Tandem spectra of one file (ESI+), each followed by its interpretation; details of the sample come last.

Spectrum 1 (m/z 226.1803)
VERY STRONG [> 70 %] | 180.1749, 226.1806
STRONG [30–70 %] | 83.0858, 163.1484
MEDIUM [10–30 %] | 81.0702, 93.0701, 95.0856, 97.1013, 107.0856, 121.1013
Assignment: Peaks explained: 180.1749 C12H22N+, 163.1484 C12H19+, 83.0858 C6H11+. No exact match. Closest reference: FA 13:1;O2 ([M+H-H2O]+ 227.1642), shifted by -0.9840 (+HN -O). Ion formula C13H24NO2+. Suggests O replaced by NH (such as acid to amide). The scaffold is a hypothesis. Observed at 260 s.

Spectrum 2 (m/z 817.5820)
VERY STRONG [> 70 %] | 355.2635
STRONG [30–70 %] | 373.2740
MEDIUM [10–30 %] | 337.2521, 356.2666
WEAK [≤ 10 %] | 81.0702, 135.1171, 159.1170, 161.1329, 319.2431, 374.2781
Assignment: Composition C48H81O10+; not identified further. Observed at 263 s.
Possible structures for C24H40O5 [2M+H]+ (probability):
Muricholic acid, CC(CCC(=O)O)C1CCC2C3C(O)C(O)C4CC(O)CCC4(C)C3CCC12C: 0.30
other: 0.70

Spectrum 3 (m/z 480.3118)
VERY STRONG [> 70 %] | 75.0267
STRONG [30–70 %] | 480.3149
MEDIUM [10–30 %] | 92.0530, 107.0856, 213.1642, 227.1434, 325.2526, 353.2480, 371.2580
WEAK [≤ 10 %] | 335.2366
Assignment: Level 3: related to the [M+H]+ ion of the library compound, CSCCNC1CCC2(C)C(C1)CC(O)C1C2CC(O)C2(C)C(C(C)CCC(=O)O)CCC12, with -H2 (-2.0157 Da). Ion C27H46NO4S+, neutral C27H45NO4S. The formula is firmer than the structure. Observed at 263 s.

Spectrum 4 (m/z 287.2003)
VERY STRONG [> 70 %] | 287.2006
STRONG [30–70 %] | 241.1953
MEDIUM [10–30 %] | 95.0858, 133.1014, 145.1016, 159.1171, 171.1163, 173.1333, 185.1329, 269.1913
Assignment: Composition C19H27O2+; not identified further. Observed at 264 s.

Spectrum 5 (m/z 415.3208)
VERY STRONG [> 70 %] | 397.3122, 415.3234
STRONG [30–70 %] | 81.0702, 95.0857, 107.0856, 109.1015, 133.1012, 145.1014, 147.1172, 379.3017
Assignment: Peaks explained: 397.3122 C27H41O2+, 145.1014 C11H13+, 109.1015 C8H13+, 81.0702 C6H9+. Composition C27H43O3+; not identified further. Observed at 265 s.

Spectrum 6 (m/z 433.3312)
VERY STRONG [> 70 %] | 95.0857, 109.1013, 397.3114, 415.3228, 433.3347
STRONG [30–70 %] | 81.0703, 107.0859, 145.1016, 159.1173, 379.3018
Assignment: Peaks explained: 415.3228 C27H43O3+, 397.3114 C27H41O2+, 109.1013 C8H13+, 95.0857 C7H11+. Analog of cholestan-6-oxo-3,5-diol (LMST01010126) (CC(C)CCCC(C)C1CCC2C3CC(=O)C4(O)CC(O)CCC4(C)C3CCC12C); mass difference +13.9793, +O -H2. That gives C27H44O4 ([M+H]+). Suggests CH2 oxidized to a carbonyl. Treat the relationship as a lead only. Observed at 265 s.

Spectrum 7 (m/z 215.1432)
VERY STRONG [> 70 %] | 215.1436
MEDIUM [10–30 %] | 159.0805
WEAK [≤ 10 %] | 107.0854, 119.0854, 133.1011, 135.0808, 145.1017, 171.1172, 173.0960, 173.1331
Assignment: Assigned ions: 173.1331 C13H17+, 159.0805 C11H11O+, 135.0808 C9H11O+. Composition C15H19O+; not identified further. Observed at 266 s.

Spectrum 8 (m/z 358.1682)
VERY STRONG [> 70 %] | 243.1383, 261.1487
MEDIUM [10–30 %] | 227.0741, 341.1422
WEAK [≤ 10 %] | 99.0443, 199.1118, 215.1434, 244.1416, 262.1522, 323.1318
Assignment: Composition C17H28NO5S+; not identified further. Observed at 266 s.

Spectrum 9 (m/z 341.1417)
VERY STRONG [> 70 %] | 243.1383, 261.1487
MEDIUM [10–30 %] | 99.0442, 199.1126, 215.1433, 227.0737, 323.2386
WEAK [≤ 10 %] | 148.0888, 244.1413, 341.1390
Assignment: Composition C17H25O5S+; not identified further. Another ion of the same compound would help confirm this. Observed at 266 s.

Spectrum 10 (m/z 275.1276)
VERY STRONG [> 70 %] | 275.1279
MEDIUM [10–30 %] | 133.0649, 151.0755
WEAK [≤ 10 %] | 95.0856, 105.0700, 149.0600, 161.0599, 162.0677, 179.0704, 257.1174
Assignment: Composition C16H19O4+; not identified further. Observed at 267 s.

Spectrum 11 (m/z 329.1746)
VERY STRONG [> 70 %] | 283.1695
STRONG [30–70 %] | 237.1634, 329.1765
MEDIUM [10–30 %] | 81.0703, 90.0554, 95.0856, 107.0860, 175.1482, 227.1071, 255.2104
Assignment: Composition C20H25O4+; not identified further. Observed at 267 s.

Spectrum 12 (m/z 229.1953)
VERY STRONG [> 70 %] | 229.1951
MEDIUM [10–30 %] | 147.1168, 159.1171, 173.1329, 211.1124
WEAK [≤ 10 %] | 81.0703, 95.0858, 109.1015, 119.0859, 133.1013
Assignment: Composition C17H25+; not identified further. Observed at 267 s.

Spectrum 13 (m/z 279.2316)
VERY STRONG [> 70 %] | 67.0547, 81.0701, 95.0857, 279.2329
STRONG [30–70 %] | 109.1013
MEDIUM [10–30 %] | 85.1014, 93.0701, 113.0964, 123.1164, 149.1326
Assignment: Peaks explained: 109.1013 C8H13+, 95.0857 C7H11+, 81.0701 C6H9+, 67.0547 C5H7+. Composition C18H31O2+; not identified further. Observed at 268 s.

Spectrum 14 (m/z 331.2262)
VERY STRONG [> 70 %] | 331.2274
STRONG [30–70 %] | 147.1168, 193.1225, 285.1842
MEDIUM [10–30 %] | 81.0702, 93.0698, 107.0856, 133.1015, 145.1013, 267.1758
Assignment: Composition C21H31O3+; not identified further. Observed at 268 s.

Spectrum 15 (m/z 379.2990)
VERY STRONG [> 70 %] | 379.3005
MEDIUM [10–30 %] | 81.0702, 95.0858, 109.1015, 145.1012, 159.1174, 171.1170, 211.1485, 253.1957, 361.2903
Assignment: Composition C27H39O+; not identified further. Observed at 268 s.

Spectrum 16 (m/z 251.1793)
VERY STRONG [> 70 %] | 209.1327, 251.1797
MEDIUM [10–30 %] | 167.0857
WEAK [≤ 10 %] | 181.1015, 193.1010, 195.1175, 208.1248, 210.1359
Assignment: Fragments: 209.1327 C16H17+, 195.1175 C15H15+, 193.1010 C15H13+, 181.1015 C14H13+, 167.0857 C13H11+. Composition C19H23+; not identified further. Observed at 270 s.

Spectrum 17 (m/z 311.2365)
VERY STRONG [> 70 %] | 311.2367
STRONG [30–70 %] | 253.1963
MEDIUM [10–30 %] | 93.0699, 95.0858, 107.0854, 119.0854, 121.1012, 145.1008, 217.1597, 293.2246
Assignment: Assigned ions: 253.1963 C19H25+, 95.0858 C7H11+. Composition C22H31O+; not identified further. Observed at 270 s.
Possible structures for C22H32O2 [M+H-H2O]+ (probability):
CC(C=O)C1CCC2C3=CC=C4CC(O)CCC4(C)C3CCC21C: 0.29
CC#CC1(O)CCC2C3CCC4CC(=O)CCC4(C)C3CCC21C: 0.03
other: 0.68

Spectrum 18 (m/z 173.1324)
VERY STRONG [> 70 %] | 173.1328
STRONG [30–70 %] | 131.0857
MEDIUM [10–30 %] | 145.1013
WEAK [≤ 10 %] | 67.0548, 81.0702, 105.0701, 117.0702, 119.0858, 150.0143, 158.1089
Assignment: Fragment formulas: 145.1013 C11H13+, 131.0857 C10H11+. Composition C13H17+; not identified further. Observed at 271 s.
Possible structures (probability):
4,6,7-trimethyl-1,2,3,4-tetrahydronaphthalen-1-ol, Cc1cc2c(cc1C)C(O)CCC2C as [M+H-H2O]+: 0.05
2,2,4,7-tetramethyl-1,3-dihydroinden-1-ol, Cc1ccc(C)c2c1CC(C)(C)C2O as [M+H-H2O]+: 0.04
1,1,6-Trimethyl-1,2-dihydronaphthalene, Cc1ccc2c(c1)C=CCC2(C)C as [M+H]+: 0.03
other: 0.88

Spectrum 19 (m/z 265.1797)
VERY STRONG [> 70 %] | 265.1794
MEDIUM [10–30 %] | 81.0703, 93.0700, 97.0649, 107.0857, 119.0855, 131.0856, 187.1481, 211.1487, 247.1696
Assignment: Fragment formulas: 247.1696 C16H23O2+, 211.1487 C16H19+, 93.0700 C7H9+. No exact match. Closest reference: FA 18:2;O3 ([M+H-2H2O]+ 293.2111), shifted by -28.0313 (-C2H4). That gives C16H25O3+. The scaffold is a hypothesis. Observed at 273 s.

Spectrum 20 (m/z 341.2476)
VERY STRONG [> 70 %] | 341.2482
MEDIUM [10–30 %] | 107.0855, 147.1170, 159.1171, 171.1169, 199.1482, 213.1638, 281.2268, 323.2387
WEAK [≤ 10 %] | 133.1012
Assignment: Composition C23H33O2+; not identified further. Likely class: Steroids and steroid derivatives. Observed at 273 s.

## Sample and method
Organism: Rattus norvegicus
Acquired on: Q Exactive
Study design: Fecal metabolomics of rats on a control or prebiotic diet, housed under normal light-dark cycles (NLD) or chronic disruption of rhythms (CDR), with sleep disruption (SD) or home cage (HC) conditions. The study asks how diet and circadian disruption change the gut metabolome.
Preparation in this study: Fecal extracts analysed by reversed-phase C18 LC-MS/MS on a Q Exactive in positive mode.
Setting: chronic disruption of rhythms
Treatment: prebiotic diet
Material: feces
Project: ONR Primary - Rat - fecal
